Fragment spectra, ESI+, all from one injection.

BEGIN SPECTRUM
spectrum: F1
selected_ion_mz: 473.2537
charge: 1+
113.0599 | 13 "C6H9O2+"
229.1228 | 15 "C15H17O2+"
313.1430 | 17 "C19H21O4+"
331.1542 | 15 "C19H23O5+"
353.2109 | 12 "C23H29O3+"
371.2223 | 29 "C23H31O4+"
409.2375 | 20 "C26H33O4+"
437.2327 | 26 "C27H33O5+"
455.2434 | 62 "C27H35O6+"
473.2536 | 100 "C27H37O7+ precursor"
END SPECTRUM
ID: Composition C27H37O7+; not identified further. Class: Steroids and steroid derivatives. May be an in-source fragment. Observed at 6.5 min.

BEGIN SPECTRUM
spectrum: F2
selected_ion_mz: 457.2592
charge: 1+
71.0498 | 43 "C4H7O+"
113.0600 | 55 "C6H9O2+"
161.0961 | 20 "C11H13O+"
179.1072 | 22 "C11H15O2+"
297.1474 | 55
315.1589 | 100 "C19H23O4+"
379.2255 | 20
421.2366 | 28 "C27H33O4+"
439.2489 | 63 "C27H35O5+"
457.2567 | 51 "C27H37O6+ precursor"
END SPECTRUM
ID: Composition C27H37O6+; not identified further. Class: Steroids and steroid derivatives. Observed at 5.7 min.

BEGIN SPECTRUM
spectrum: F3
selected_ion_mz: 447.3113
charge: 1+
113.0601 | 6 "C6H9O2+"
171.1163 | 5 "C13H15+"
173.1327 | 4 "C13H17+"
251.1793 | 15
269.1898 | 47 "C19H25O+"
287.2007 | 100 "C19H27O2+"
371.2578 | 16 "C24H35O3+"
411.2914 | 5
429.2996 | 40 "C27H41O4+"
447.3094 | 26 "C27H43O5+ precursor"
END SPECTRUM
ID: Composition C27H43O5+; not identified further. Class: Steroids and steroid derivatives. Observed at 5.9 min.

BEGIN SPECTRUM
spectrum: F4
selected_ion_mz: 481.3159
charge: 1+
69.0706 | 22 "C5H9+"
115.0756 | 22 "C6H11O2+"
265.1589 | 16
283.1692 | 29
301.1799 | 56
319.1907 | 21 "C19H27O4+"
331.2268 | 42 "C21H31O3+"
427.2840 | 53 "C27H39O4+"
445.2949 | 100 "C27H41O5+"
481.3168 | 25 "C27H45O7+ precursor"
END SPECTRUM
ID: Composition C27H45O7+; not identified further. Class: Steroids and steroid derivatives. May be an in-source fragment. Observed at 6.3 min.

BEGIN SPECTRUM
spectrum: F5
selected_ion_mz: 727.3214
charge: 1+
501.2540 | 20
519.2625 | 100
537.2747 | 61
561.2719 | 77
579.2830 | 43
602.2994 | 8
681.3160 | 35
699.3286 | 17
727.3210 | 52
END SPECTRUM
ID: No annotation. Observed at 6.3 min.

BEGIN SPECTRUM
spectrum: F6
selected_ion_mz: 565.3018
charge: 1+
73.0291 | 13 "C3H5O2+"
115.0393 | 8 "C5H7O3+"
133.0494 | 8 "C5H9O4+"
161.1322 | 6 "C12H17+"
215.1793 | 7 "C16H23+"
229.1224 | 6 "C15H17O2+"
319.2051 | 8
337.2160 | 79 "C23H29O2+"
355.2265 | 100 "C23H31O3+"
373.2372 | 32 "C23H33O4+"
END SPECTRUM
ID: Likely formula C30H44O10 ([M+H]+, ion C30H45O10+). Class: Steroids and steroid derivatives. Observed at 5.5 min.
Candidates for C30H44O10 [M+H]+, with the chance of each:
  CC(=O)OC1CC2(O)C3CCC4CC(OC5OCC(O)C(O)C5O)CCC4(C)C3CCC2(C)C1C1=CC(=O)OC1 (in silico), p=21%
  other, p=79%

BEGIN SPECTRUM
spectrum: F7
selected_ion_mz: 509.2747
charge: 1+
229.1222 | 21 "C15H17O2+"
313.1434 | 17
353.2111 | 12
371.2215 | 44 "C23H31O4+"
409.2373 | 24 "C26H33O4+"
419.2213 | 14 "C27H31O4+"
427.2479 | 14 "C26H35O5+"
437.2321 | 69 "C27H33O5+"
455.2427 | 100 "C27H35O6+"
473.2534 | 53 "C27H37O7+"
END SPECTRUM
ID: C27H40O9, [M+H]+: C=C1CCC2(OC1)OC1CC3C4C(=O)C(O)C5(O)C(O)C(O)C(O)C(O)C5(C)C4CCC3(C)C1C2C or an isomer (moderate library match). Observed at 6.0 min.

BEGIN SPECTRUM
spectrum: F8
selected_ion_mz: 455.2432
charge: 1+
229.1220 | 10 "C15H17O2+"
267.1375 | 7 "C18H19O2+"
295.1347 | 7
313.1438 | 11 "C19H21O4+"
353.2112 | 8 "C23H29O3+"
371.2204 | 17
409.2369 | 12 "C26H33O4+"
419.2182 | 7
437.2326 | 31 "C27H33O5+"
455.2428 | 100 "C27H35O6+ precursor"
END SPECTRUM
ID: Composition C27H35O6+; not identified further. May be an in-source fragment. Observed at 6.5 min.

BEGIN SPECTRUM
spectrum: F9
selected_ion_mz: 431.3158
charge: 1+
113.0599 | 7 "C6H9O2+"
147.1168 | 9 "C11H15+"
253.1950 | 28 "C19H25+"
271.2056 | 100 "C19H27O+"
289.2161 | 15 "C19H29O2+"
343.2630 | 6 "C23H35O2+"
355.2626 | 7 "C24H35O2+"
395.2941 | 9 "C27H39O2+"
413.3048 | 48 "C27H41O3+"
431.3156 | 78 "C27H43O4+ precursor"
END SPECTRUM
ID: Composition C27H43O4+; not identified further. Class: Steroids and steroid derivatives. May be an in-source fragment. Observed at 5.4 min.

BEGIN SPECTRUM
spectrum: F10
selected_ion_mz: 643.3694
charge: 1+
85.0290 | 22 "C4H5O2+"
265.1590 | 14 "C19H21O+"
283.1699 | 31 "C19H23O2+"
285.1860 | 34 "C19H25O2+"
301.1802 | 18 "C19H25O3+"
303.1959 | 22 "C19H27O3+"
319.1900 | 40 "C19H27O4+"
405.2650 | 21
463.3047 | 54 "C27H43O6+"
481.3156 | 100 "C27H45O7+"
END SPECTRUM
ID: Likely formula C33H54O12 ([M+H]+, ion C33H55O12+). Class: Steroids and steroid derivatives. Observed at 5.4 min.

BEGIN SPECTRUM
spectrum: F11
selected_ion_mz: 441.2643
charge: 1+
71.0512 | 10
113.0618 | 12
281.1535 | 19 "C19H21O2+"
299.1643 | 24 "C19H23O3+"
311.2005 | 9 "C21H27O2+"
381.2425 | 12 "C25H33O3+"
395.2577 | 11 "C26H35O3+"
405.2420 | 8 "C27H33O3+"
423.2527 | 100 "C27H35O4+"
441.2632 | 49 "C27H37O5+ precursor"
END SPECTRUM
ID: Composition C27H37O5+; not identified further. Observed at 5.9 min.

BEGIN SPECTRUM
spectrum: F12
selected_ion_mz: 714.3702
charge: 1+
73.0291 | 14 "C3H5O2+"
85.0290 | 6 "C4H5O2+"
97.0288 | 17 "C5H5O2+"
115.0391 | 16 "C5H7O3+"
133.0497 | 20 "C5H9O4+"
337.2158 | 61 "C23H29O2+"
355.2266 | 95 "C23H31O3+"
373.2370 | 100 "C23H33O4+"
433.2597 | 12 "C25H37O6+"
505.2810 | 8 "C28H41O8+"
END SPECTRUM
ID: Likely formula C35H52O14 ([M+NH4]+, ion C35H56NO14+). Class: Steroids and steroid derivatives. Observed at 5.5 min.

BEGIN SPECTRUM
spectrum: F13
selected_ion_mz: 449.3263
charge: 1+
243.2104 | 6 "C18H27+"
253.1951 | 17
271.2054 | 37 "C19H27O+"
289.2161 | 100 "C19H29O2+"
373.2737 | 13 "C24H37O3+"
431.3155 | 60 "C27H43O4+"
449.3260 | 30 "C27H45O5+ precursor"
END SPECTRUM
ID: Composition C27H45O5+; not identified further. May be an in-source fragment. Observed at 5.4 min.

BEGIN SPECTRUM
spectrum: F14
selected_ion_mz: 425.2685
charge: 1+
59.0499 | 13 "C3H7O+"
71.0498 | 11 "C4H7O+"
81.0705 | 11 "C6H9+"
113.0599 | 11 "C6H9O2+"
163.1118 | 10 "C11H15O+"
265.1591 | 10 "C19H21O+"
283.1691 | 31 "C19H23O2+"
301.1794 | 11 "C19H25O3+"
407.2579 | 24 "C27H35O3+"
425.2684 | 100 "C27H37O4+ precursor"
END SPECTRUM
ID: Composition C27H37O4+; not identified further. May be an in-source fragment. Observed at 6.1 min.

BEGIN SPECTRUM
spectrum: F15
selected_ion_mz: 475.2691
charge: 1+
71.0498 | 35 "C4H7O+"
113.0599 | 47 "C6H9O2+"
213.1272 | 39 "C15H17O+"
269.1536 | 35 "C18H21O2+"
279.1380 | 47
297.1487 | 100 "C19H21O3+"
315.1591 | 44 "C19H23O4+"
355.2267 | 85 "C23H31O3+"
421.2375 | 56 "C27H33O4+"
439.2473 | 76 "C27H35O5+"
END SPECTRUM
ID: Composition C27H39O7+; not identified further. Observed at 6.0 min.

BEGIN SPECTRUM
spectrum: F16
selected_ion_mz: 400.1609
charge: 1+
85.0290 | 72 "C4H5O2+"
87.0082 | 11 "C3H3O3+"
97.0290 | 25 "C5H5O2+"
99.0445 | 15 "C5H7O2+"
105.0186 | 46 "C3H5O4+"
109.0288 | 28 "C6H5O2+"
127.0391 | 100 "C6H7O3+"
145.0494 | 56 "C6H9O4+"
159.0289 | 37 "C6H7O5+"
231.0497 | 28 "C9H11O7+"
END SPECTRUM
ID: Likely formula C18H22O9 ([M+NH4]+, ion C18H26NO9+). Observed at 5.5 min.
Candidates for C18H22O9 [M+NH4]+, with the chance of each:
  C=CCc1ccc(OC2OC(COC(=O)CC(=O)O)C(O)C(O)C2O)cc1 (in silico), p=18%
  other, p=82%

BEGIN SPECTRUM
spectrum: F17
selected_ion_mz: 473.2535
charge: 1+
113.0600 | 17 "C6H9O2+"
229.1220 | 21 "C15H17O2+"
313.1436 | 14 "C19H21O4+"
331.1542 | 15 "C19H23O5+"
353.2108 | 16 "C23H29O3+"
371.2214 | 31 "C23H31O4+"
409.2370 | 19 "C26H33O4+"
437.2330 | 30 "C27H33O5+"
455.2424 | 57 "C27H35O6+"
473.2533 | 100 "C27H37O7+ precursor"
END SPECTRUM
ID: Composition C27H37O7+; not identified further. Class: Steroids and steroid derivatives. Observed at 6.0 min.

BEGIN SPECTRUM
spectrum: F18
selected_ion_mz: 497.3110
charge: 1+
69.0705 | 18 "C5H9+"
125.0961 | 21 "C8H13O+"
237.1269 | 18 "C17H17O+"
281.1535 | 26
299.1644 | 37
317.1747 | 31
425.2682 | 100 "C27H37O4+"
443.2791 | 65 "C27H39O5+"
461.2893 | 26 "C27H41O6+"
497.3109 | 43 "C27H45O8+ precursor"
END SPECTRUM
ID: Likely formula C27H44O8 ([M+H]+, ion C27H45O8+). Observed at 6.1 min.

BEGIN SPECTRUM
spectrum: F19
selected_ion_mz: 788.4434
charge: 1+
269.1901 | 12 "C19H25O+"
287.2005 | 21 "C19H27O2+"
429.2999 | 100 "C27H41O4+"
END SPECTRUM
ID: Likely formula C39H62O15 ([M+NH4]+, ion C39H66NO15+). Observed at 5.6 min.

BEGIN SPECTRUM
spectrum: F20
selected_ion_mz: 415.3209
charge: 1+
113.0600 | 7 "C6H9O2+"
147.1167 | 5 "C11H15+"
255.2106 | 49 "C19H27+"
273.2211 | 100 "C19H29O+"
415.3204 | 83 "C27H43O3+ precursor"
END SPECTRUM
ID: Composition C27H43O3+; not identified further. Observed at 6.2 min.

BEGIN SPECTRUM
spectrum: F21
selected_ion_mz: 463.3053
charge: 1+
69.0705 | 12 "C5H9+"
115.0756 | 10 "C6H11O2+"
125.0962 | 7 "C8H13O+"
283.1688 | 5
301.1797 | 20 "C19H25O3+"
319.1902 | 100 "C19H27O4+"
331.2266 | 9 "C21H31O3+"
427.2840 | 7 "C27H39O4+"
445.2945 | 9 "C27H41O5+"
463.3050 | 17 "C27H43O6+ precursor"
END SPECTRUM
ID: Composition C27H43O6+; not identified further. Observed at 6.1 min.

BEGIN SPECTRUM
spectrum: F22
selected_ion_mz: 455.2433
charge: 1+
113.0599 | 6 "C6H9O2+"
229.1225 | 10 "C15H17O2+"
267.1381 | 7 "C18H19O2+"
295.1335 | 7 "C19H19O3+"
313.1436 | 9 "C19H21O4+"
371.2220 | 16 "C23H31O4+"
409.2377 | 11 "C26H33O4+"
419.2204 | 6
437.2318 | 24 "C27H33O5+"
455.2428 | 100 "C27H35O6+ precursor"
END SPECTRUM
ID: Level 3: related to the [M+H-2H2O]+ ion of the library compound, C=C1CCC2(OC1)OC1CC3C4C(O)C(=O)C5(O)C(O)C(O)C(O)C(O)C5(C)C4CCC3(C)C1C2C, with -H2O (-18.0106 Da). That gives C27H35O6+. The scaffold is a hypothesis. Possibly an in-source product of F17. Observed at 6.0 min.

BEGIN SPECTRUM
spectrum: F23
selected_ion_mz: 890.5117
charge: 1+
71.0498 | 10 "C4H7O+"
85.0291 | 19 "C4H5O2+"
111.0444 | 8 "C6H7O2+"
129.0549 | 18 "C6H9O3+"
147.0652 | 8 "C6H11O4+"
271.2061 | 13 "C19H27O+"
283.2418 | 8 "C21H31+"
395.2946 | 38 "C27H39O2+"
413.3047 | 100 "C27H41O3+"
431.3148 | 67 "C27H43O4+"
END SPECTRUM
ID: Likely formula C44H72O17 ([M+NH4]+, ion C44H76NO17+). Class: Steroids and steroid derivatives. Observed at 6.0 min.

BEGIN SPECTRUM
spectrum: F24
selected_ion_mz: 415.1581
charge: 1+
69.0706 | 8 "C5H9+"
99.0807 | 5 "C6H11O+"
115.0755 | 5 "C6H11O2+"
227.0529 | 21 "C8H12NaO6+"
253.1942 | 6
271.0422 | 67 "C9H12NaO8+"
283.2419 | 5
371.1678 | 17 "C16H28NaO8+"
397.3094 | 6
415.1572 | 100 "C17H28NaO10+ precursor"
END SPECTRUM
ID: Likely formula C17H28O10 ([M+Na]+, ion C17H28NaO10+). Observed at 5.8 min.
Candidates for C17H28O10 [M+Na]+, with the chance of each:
  CCCCCCCC(=O)OC1OC(COC(=O)CC(=O)O)C(O)C(O)C1O (in silico), p=12%
  other, p=88%

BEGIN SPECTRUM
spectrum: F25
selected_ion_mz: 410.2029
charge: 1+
85.0290 | 62 "C4H5O2+"
97.0289 | 33 "C5H5O2+"
99.0445 | 13 "C5H7O2+"
105.0186 | 51 "C3H5O4+"
108.0447 | 16
109.0288 | 25 "C6H5O2+"
127.0391 | 100 "C6H7O3+"
145.0496 | 56 "C6H9O4+"
159.0289 | 29 "C6H7O5+"
231.0497 | 23
END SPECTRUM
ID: Likely formula C17H28O10 ([M+NH4]+, ion C17H32NO10+). Observed at 5.8 min.
Candidates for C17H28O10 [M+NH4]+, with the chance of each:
  CCCCCCCC(=O)OC1OC(COC(=O)CC(=O)O)C(O)C(O)C1O (in silico), p=19%
  other, p=81%

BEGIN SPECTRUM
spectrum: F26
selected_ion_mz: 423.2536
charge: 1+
71.0498 | 12 "C4H7O+"
113.0601 | 11 "C6H9O2+"
119.0857 | 6 "C9H11+"
123.0805 | 6 "C8H11O+"
187.0747 | 6 "C12H11O2+"
281.1534 | 30 "C19H21O2+"
311.2008 | 11 "C21H27O2+"
395.2583 | 14 "C26H35O3+"
405.2433 | 16 "C27H33O3+"
423.2529 | 100 "C27H35O4+ precursor"
END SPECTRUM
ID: Ion formula probably C27H35O4+. Observed at 5.9 min.

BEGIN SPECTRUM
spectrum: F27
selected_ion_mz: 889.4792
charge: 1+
85.0290 | 29 "C4H5O2+"
253.1949 | 35 "C19H25+"
271.2055 | 100 "C19H27O+"
289.2161 | 55 "C19H29O2+"
395.2946 | 19 "C27H39O2+"
413.3051 | 52 "C27H41O3+"
431.3156 | 80 "C27H43O4+"
449.3260 | 58 "C27H45O5+"
581.3681 | 20 "C32H53O9+"
709.4155 | 23 "C38H61O12+"
END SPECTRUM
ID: Likely formula C44H72O18 ([M+H]+, ion C44H73O18+). Class: Steroids and steroid derivatives. Observed at 5.4 min.

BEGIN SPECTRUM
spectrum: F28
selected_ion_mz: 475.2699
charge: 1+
71.0500 | 28 "C4H7O+"
113.0600 | 42 "C6H9O2+"
213.1274 | 52 "C15H17O+"
269.1536 | 35 "C18H21O2+"
279.1379 | 43
297.1484 | 100 "C19H21O3+"
315.1591 | 39 "C19H23O4+"
355.2268 | 66 "C23H31O3+"
421.2373 | 46 "C27H33O4+"
439.2487 | 56 "C27H35O5+"
END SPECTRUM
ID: Composition C27H39O7+; not identified further. Observed at 5.7 min.

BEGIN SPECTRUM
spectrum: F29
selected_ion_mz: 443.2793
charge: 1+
59.0499 | 100 "C3H7O+"
81.0705 | 35 "C6H9+"
113.0599 | 27 "C6H9O2+"
117.0912 | 54 "C6H13O2+"
179.1065 | 22 "C11H15O2+"
263.1644 | 23 "C16H23O3+"
301.1797 | 92 "C19H25O3+"
371.2205 | 25
425.2684 | 52 "C27H37O4+"
443.2791 | 63 "C27H39O5+ precursor"
END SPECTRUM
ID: Composition C27H39O5+; not identified further. May be an in-source fragment. Observed at 6.2 min.

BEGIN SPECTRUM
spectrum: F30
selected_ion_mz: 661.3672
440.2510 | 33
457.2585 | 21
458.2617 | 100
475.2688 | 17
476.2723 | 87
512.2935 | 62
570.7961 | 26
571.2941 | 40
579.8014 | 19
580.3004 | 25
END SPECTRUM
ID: No annotation. Observed at 6.1 min.

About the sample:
Organism or sample type: Rohdea japonica
MS platform: Orbitrap Fusion
Material: leaf
Setting: botanical garden, adult live plants
Data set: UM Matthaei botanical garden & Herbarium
Tags: Plant peptides
